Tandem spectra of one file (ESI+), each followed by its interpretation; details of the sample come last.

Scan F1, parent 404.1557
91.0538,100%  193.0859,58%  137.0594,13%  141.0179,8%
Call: Ion formula C17H26NO10+; adduct and structure open.
Assigned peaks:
  193.0859 = C11H13O3+
  141.0179 = C6H5O4+
  137.0594 = C8H9O2+
  91.0538 = C7H7+

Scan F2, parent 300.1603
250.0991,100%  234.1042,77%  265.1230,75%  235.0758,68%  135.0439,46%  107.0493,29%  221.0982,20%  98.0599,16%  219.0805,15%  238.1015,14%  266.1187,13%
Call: Likely formula C18H21NO3 ([M+H]+, ion C18H22NO3+).
Assigned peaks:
  250.0991 = C17H14O2+•
  234.1042 = C17H14O+•
  219.0805 = C16H11O+ (C2H11NO2 lost)
  135.0439 = C8H7O2+ (C10H15NO lost)
  107.0493 = C7H7O+ (C11H15NO2 lost)
  98.0599 = C5H8NO+

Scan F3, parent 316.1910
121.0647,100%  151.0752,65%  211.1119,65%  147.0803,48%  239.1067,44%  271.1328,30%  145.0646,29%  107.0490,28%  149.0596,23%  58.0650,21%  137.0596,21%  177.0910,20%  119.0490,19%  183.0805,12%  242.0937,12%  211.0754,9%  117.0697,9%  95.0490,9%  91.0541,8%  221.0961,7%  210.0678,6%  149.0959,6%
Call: Likely formula C19H25NO3 ([M+H]+, ion C19H26NO3+). Likely class: Stilbenes.
Assigned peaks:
  271.1328 = C17H19O3+ (C2H7N lost)
  242.0937 = C15H14O3+•
  239.1067 = C16H15O2+ (C3H11NO lost)
  221.0961 = C16H13O+ (C3H13NO2 lost)
  211.1119 = C15H15O+ (C4H11NO2 lost)
  183.0805 = C13H11O+ (C6H15NO2 lost)
  177.0910 = C11H13O2+ (C8H13NO lost)
  151.0752 = C9H11O2+ (C10H15NO lost)
  149.0959 = C10H13O+ (C9H13NO2 lost)
  149.0596 = C9H9O2+ (C10H17NO lost)
  147.0803 = C10H11O+ (C9H15NO2 lost)
  145.0646 = C10H9O+ (C9H17NO2 lost)
  137.0596 = C8H9O2+ (C11H17NO lost)
  121.0647 = C8H9O+ (C11H17NO2 lost)
  119.0490 = C8H7O+ (C11H19NO2 lost)
  117.0697 = C9H9+ (C10H17NO3 lost)
  107.0490 = C7H7O+
  95.0490 = C6H7O+
  91.0541 = C7H7+
  58.0650 = C3H8N+

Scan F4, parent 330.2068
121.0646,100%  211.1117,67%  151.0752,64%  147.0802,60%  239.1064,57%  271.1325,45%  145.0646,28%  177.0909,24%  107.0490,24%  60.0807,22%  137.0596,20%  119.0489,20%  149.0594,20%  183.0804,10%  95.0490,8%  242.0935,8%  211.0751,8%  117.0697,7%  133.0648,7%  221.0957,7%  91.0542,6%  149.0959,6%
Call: Ion formula C20H28NO3+; adduct and structure open.
Assigned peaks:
  271.1325 = C17H19O3+ (C3H9N lost)
  211.1117 = C15H15O+ (C5H13NO2 lost)
  183.0804 = C13H11O+ (C7H17NO2 lost)
  177.0909 = C11H13O2+ (C9H15NO lost)
  151.0752 = C9H11O2+ (C11H17NO lost)
  149.0959 = C10H13O+ (C10H15NO2 lost)
  149.0594 = C9H9O2+ (C11H19NO lost)
  147.0802 = C10H11O+ (C10H17NO2 lost)
  145.0646 = C10H9O+ (C10H19NO2 lost)
  137.0596 = C8H9O2+ (C12H19NO lost)
  133.0648 = C9H9O+ (C11H19NO2 lost)
  121.0646 = C8H9O+
  119.0489 = C8H7O+
  117.0697 = C9H9+
  107.0490 = C7H7O+
  95.0490 = C6H7O+
  91.0542 = C7H7+
  60.0807 = C3H10N+

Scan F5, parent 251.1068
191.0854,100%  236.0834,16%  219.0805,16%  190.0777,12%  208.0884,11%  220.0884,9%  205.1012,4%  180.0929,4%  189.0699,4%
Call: Ion formula C17H15O2+; adduct and structure open.
Assigned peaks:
  236.0834 = C16H12O2+•
  219.0805 = C16H11O+ (CH4O lost)
  208.0884 = C15H12O+•
  205.1012 = C16H13+ (CH2O2 lost)
  191.0854 = C15H11+ (C2H4O2 lost)
  190.0777 = C15H10+•
  189.0699 = C15H9+ (C2H6O2 lost)

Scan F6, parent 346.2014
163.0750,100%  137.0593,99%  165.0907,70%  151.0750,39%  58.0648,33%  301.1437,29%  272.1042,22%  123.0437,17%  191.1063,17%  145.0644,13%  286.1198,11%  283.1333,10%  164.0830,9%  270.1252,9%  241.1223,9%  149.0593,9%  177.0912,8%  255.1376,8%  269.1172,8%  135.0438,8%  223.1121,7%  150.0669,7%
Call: Ion formula C20H28NO4+; adduct and structure open.
Assigned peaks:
  301.1437 = C18H21O4+ (C2H7N lost)
  286.1198 = C17H18O4+•
  283.1333 = C18H19O3+ (C2H9NO lost)
  272.1042 = C16H16O4+•
  269.1172 = C17H17O3+ (C3H11NO lost)
  255.1376 = C17H19O2+ (C3H9NO2 lost)
  241.1223 = C16H17O2+ (C4H11NO2 lost)
  191.1063 = C12H15O2+ (C8H13NO2 lost)
  177.0912 = C11H13O2+ (C9H15NO2 lost)
  165.0907 = C10H13O2+ (C10H15NO2 lost)
  163.0750 = C10H11O2+ (C10H17NO2 lost)
  151.0750 = C9H11O2+ (C11H17NO2 lost)
  149.0593 = C9H9O2+ (C11H19NO2 lost)
  145.0644 = C10H9O+
  137.0593 = C8H9O2+
  135.0438 = C8H7O2+
  123.0437 = C7H7O2+
  58.0648 = C3H8N+

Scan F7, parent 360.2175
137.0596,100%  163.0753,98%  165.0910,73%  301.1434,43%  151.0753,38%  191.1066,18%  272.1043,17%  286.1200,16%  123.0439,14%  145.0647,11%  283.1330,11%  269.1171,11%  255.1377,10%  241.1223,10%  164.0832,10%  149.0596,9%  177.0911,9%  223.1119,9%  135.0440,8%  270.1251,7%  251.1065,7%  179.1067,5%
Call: Ion formula C21H30NO4+; adduct and structure open.
Assigned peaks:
  301.1434 = C18H21O4+ (C3H9N lost)
  286.1200 = C17H18O4+•
  283.1330 = C18H19O3+ (C3H11NO lost)
  272.1043 = C16H16O4+•
  255.1377 = C17H19O2+ (C4H11NO2 lost)
  241.1223 = C16H17O2+ (C5H13NO2 lost)
  191.1066 = C12H15O2+ (C9H15NO2 lost)
  179.1067 = C11H15O2+ (C10H15NO2 lost)
  177.0911 = C11H13O2+ (C10H17NO2 lost)
  165.0910 = C10H13O2+ (C11H17NO2 lost)
  163.0753 = C10H11O2+ (C11H19NO2 lost)
  151.0753 = C9H11O2+
  149.0596 = C9H9O2+
  145.0647 = C10H9O+
  137.0596 = C8H9O2+
  135.0440 = C8H7O2+
  123.0439 = C7H7O2+

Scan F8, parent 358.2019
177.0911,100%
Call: Ion formula C21H28NO4+; adduct and structure open.
Assigned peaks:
  177.0911 = C11H13O2+ (C10H15NO2 lost)

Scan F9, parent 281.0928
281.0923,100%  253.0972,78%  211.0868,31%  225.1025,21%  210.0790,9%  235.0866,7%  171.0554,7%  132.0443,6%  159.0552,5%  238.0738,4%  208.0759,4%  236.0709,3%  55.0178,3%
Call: Ion formula C16H13N2O3+; adduct and structure open.
Assigned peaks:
  281.0923 = precursor
  253.0972 = C15H13N2O2+ (CO lost)
  236.0709 = C15H10NO2+ (CH3NO lost)
  235.0866 = C15H11N2O+ (CH2O2 lost)
  225.1025 = C14H13N2O+ (C2O2 lost)
  211.0868 = C13H11N2O+ (C3H2O2 lost)
  210.0790 = C13H10N2O+•
  208.0759 = C14H10NO+ (C2H3NO2 lost)
  171.0554 = C10H7N2O+ (C6H6O2 lost)
  159.0552 = C9H7N2O+ (C7H6O2 lost)
  132.0443 = C8H6NO+ (C8H7NO2 lost)
  55.0178 = C3H3O+

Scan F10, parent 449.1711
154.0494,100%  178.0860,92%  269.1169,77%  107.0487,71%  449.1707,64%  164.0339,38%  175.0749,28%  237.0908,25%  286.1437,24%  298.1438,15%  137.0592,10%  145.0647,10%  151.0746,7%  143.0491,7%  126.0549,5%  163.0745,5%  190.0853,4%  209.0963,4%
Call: Likely formula C25H24N2O6 ([M+H]+, ion C25H25N2O6+). Likely class: Isoquinolines and derivatives.
Assigned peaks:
  449.1707 = precursor
  298.1438 = C18H20NO3+ (C7H5NO3 lost)
  286.1437 = C17H20NO3+ (C8H5NO3 lost)
  269.1169 = C17H17O3+ (C8H8N2O3 lost)
  237.0908 = C16H13O2+
  209.0963 = C15H13O+
  190.0853 = C11H12NO2+
  178.0860 = C10H12NO2+
  175.0749 = C11H11O2+
  164.0339 = C8H6NO3+
  163.0745 = C10H11O2+
  154.0494 = C7H8NO3+
  151.0746 = C9H11O2+
  145.0647 = C10H9O+
  143.0491 = C10H7O+
  137.0592 = C8H9O2+
  126.0549 = C6H8NO2+
  107.0487 = C7H7O+

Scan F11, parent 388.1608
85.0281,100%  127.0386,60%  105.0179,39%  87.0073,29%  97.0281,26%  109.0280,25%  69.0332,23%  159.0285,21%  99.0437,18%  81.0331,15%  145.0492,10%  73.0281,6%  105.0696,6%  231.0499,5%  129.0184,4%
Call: Likely formula C17H22O9 ([M+NH4]+, ion C17H26NO9+). Likely class: Organooxygen compounds.
Candidates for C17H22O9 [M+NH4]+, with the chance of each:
  0.15 O=C(O)CC(=O)OCC1OC(OCCc2ccccc2)C(O)C(O)C1O (in silico)
  0.85 not listed
Assigned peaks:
  231.0499 = C9H11O7+ (C8H15NO2 lost)
  159.0285 = C6H7O5+
  145.0492 = C6H9O4+
  129.0184 = C5H5O4+
  127.0386 = C6H7O3+
  109.0280 = C6H5O2+
  105.0696 = C8H9+
  105.0179 = C3H5O4+
  99.0437 = C5H7O2+
  97.0281 = C5H5O2+
  87.0073 = C3H3O3+
  85.0281 = C4H5O2+
  81.0331 = C5H5O+
  73.0281 = C3H5O2+
  69.0332 = C4H5O+

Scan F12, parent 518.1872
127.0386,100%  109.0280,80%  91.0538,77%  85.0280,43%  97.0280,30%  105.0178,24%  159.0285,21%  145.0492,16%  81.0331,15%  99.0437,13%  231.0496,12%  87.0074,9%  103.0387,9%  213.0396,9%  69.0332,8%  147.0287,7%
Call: Likely formula C22H28O13 ([M+NH4]+, ion C22H32NO13+).
Assigned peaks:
  231.0496 = C9H11O7+
  213.0396 = C9H9O6+
  159.0285 = C6H7O5+
  147.0287 = C5H7O5+
  145.0492 = C6H9O4+
  127.0386 = C6H7O3+
  109.0280 = C6H5O2+
  105.0178 = C3H5O4+
  103.0387 = C4H7O3+
  99.0437 = C5H7O2+
  97.0280 = C5H5O2+
  91.0538 = C7H7+
  87.0074 = C3H3O3+
  85.0280 = C4H5O2+
  81.0331 = C5H5O+
  69.0332 = C4H5O+

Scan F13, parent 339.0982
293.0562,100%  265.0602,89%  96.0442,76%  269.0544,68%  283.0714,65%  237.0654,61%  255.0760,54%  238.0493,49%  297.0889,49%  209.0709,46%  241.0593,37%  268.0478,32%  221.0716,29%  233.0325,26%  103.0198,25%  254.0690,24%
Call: Ion formula C18H15N2O5+; adduct and structure open.
Assigned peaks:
  293.0562 = C16H9N2O4+ (C2H6O lost)
  283.0714 = C15H11N2O4+ (C3H4O lost)
  269.0544 = C14H9N2O4+ (C4H6O lost)
  268.0478 = C14H8N2O4+•
  265.0602 = C15H9N2O3+ (C3H6O2 lost)
  255.0760 = C14H11N2O3+ (C4H4O2 lost)
  254.0690 = C14H10N2O3+•
  238.0493 = C14H8NO3+ (C4H7NO2 lost)
  237.0654 = C14H9N2O2+ (C4H6O3 lost)
  209.0709 = C13H9N2O+ (C5H6O4 lost)
  96.0442 = C5H6NO+

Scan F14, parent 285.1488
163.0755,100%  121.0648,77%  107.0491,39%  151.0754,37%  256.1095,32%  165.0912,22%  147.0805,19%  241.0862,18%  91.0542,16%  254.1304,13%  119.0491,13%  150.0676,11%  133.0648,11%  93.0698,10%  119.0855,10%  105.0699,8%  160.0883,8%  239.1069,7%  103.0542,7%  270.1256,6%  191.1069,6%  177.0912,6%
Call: Ion formula C18H21O3+; adduct and structure open.
Assigned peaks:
  256.1095 = C16H16O3+•
  254.1304 = C17H18O2+•
  241.0862 = C15H13O3+ (C3H8 lost)
  239.1069 = C16H15O2+ (C2H6O lost)
  191.1069 = C12H15O2+ (C6H6O lost)
  177.0912 = C11H13O2+ (C7H8O lost)
  165.0912 = C10H13O2+ (C8H8O lost)
  163.0755 = C10H11O2+ (C8H10O lost)
  151.0754 = C9H11O2+ (C9H10O lost)
  150.0676 = C9H10O2+•
  147.0805 = C10H11O+ (C8H10O2 lost)
  133.0648 = C9H9O+ (C9H12O2 lost)
  121.0648 = C8H9O+ (C10H12O2 lost)
  119.0855 = C9H11+ (C9H10O3 lost)
  119.0491 = C8H7O+ (C10H14O2 lost)
  107.0491 = C7H7O+ (C11H14O2 lost)
  105.0699 = C8H9+ (C10H12O3 lost)
  103.0542 = C8H7+ (C10H14O3 lost)
  93.0698 = C7H9+ (C11H12O3 lost)
  91.0542 = C7H7+ (C11H14O3 lost)

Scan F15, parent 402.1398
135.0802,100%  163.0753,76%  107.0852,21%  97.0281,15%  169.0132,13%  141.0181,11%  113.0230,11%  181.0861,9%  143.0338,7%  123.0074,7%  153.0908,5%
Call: Likely formula C17H20O10 ([M+NH4]+, ion C17H24NO10+).
Assigned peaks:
  181.0861 = C10H13O3+
  169.0132 = C7H5O5+
  163.0753 = C10H11O2+
  153.0908 = C9H13O2+
  143.0338 = C6H7O4+
  141.0181 = C6H5O4+
  135.0802 = C9H11O+
  113.0230 = C5H5O3+
  107.0852 = C8H11+
  97.0281 = C5H5O2+

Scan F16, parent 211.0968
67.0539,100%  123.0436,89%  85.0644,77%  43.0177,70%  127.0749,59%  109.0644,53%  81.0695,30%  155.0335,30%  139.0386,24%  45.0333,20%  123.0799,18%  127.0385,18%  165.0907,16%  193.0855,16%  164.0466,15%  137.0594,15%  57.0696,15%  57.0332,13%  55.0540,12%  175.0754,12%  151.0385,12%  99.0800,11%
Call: Ion formula C11H15O4+; adduct and structure open. Likely class: Organooxygen compounds.
Assigned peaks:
  193.0855 = C11H13O3+ (H2O lost)
  175.0754 = C11H11O2+ (2 H2O lost)
  165.0907 = C10H13O2+ (CH2O2 lost)
  164.0466 = C9H8O3+•
  155.0335 = C7H7O4+ (C4H8 lost)
  151.0385 = C8H7O3+ (C3H8O lost)
  139.0386 = C7H7O3+ (C4H8O lost)
  137.0594 = C8H9O2+ (C3H6O2 lost)
  127.0749 = C7H11O2+ (C4H4O2 lost)
  127.0385 = C6H7O3+ (C5H8O lost)
  123.0799 = C8H11O+ (C3H4O3 lost)
  123.0436 = C7H7O2+ (C4H8O2 lost)
  109.0644 = C7H9O+ (C4H6O3 lost)
  99.0800 = C6H11O+ (C5H4O3 lost)
  85.0644 = C5H9O+ (C6H6O3 lost)
  81.0695 = C6H9+ (C5H6O4 lost)
  67.0539 = C5H7+ (C6H8O4 lost)
  57.0696 = C4H9+ (C7H6O4 lost)
  57.0332 = C3H5O+ (C8H10O3 lost)
  55.0540 = C4H7+ (C7H8O4 lost)
  45.0333 = C2H5O+ (C9H10O3 lost)
  43.0177 = C2H3O+ (C9H12O3 lost)

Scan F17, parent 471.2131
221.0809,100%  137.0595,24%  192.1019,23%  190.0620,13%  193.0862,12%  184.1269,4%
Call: Ion formula C25H31N2O7+; adduct and structure open.
Assigned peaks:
  221.0809 = C12H13O4+
  193.0862 = C11H13O3+
  192.1019 = C11H14NO2+
  190.0620 = C11H10O3+•
  137.0595 = C8H9O2+

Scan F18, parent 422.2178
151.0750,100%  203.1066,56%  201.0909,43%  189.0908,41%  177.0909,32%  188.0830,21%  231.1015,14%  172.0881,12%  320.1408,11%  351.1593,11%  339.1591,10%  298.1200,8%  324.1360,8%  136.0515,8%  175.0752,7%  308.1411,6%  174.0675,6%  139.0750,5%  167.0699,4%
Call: Level 3: related to the [M+NH4]+ ion of eudesmin, COc1ccc(C2OCC3C(c4ccc(OC)c(OC)c4)OCC23)cc1OC, with +H2O (+18.0106 Da). Ion formula C22H32NO7+. The scaffold is a hypothesis.
Assigned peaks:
  351.1593 = C22H23O4+ (H9NO3 lost)
  339.1591 = C21H23O4+ (CH9NO3 lost)
  320.1408 = C21H20O3+•
  231.1015 = C14H15O3+ (C8H17NO4 lost)
  203.1066 = C13H15O2+
  201.0909 = C13H13O2+
  189.0908 = C12H13O2+
  188.0830 = C12H12O2+•
  177.0909 = C11H13O2+
  175.0752 = C11H11O2+
  172.0881 = C12H12O+•
  151.0750 = C9H11O2+
  139.0750 = C8H11O2+

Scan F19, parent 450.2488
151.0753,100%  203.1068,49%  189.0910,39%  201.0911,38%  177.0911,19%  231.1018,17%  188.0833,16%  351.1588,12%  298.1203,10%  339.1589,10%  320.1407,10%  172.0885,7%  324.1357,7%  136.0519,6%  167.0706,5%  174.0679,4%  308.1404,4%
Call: Likely formula C24H32O7 ([M+NH4]+, ion C24H36NO7+). Likely class: Furanoid lignans.
Candidates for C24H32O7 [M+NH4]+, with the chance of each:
  0.07 CCOC(c1ccc(OC)c(OC)c1)C1COC(c2ccc(OC)c(OC)c2)C1CO (in silico)
  0.06 2,5-bis(3,4-dimethoxyphenyl)-3,4-bis(methoxymethyl)oxolane, COCC1C(c2ccc(OC)c(OC)c2)OC(c2ccc(OC)c(OC)c2)C1COC
  0.03 COCC1C(c2ccc(OC)c(OC)c2)c2cc(OC)c(OC)cc2CC1(O)COC
  0.84 not listed
Assigned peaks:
  351.1588 = C22H23O4+ (C2H13NO3 lost)
  339.1589 = C21H23O4+ (C3H13NO3 lost)
  231.1018 = C14H15O3+
  203.1068 = C13H15O2+
  201.0911 = C13H13O2+
  189.0910 = C12H13O2+
  188.0833 = C12H12O2+•
  177.0911 = C11H13O2+
  167.0706 = C9H11O3+
  151.0753 = C9H11O2+

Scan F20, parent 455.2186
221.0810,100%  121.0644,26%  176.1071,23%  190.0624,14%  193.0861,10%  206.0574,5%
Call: Ion formula C25H31N2O6+; adduct and structure open.
Assigned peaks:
  221.0810 = C12H13O4+
  193.0861 = C11H13O3+
  190.0624 = C11H10O3+•
  176.1071 = C11H14NO+
  121.0644 = C8H9O+
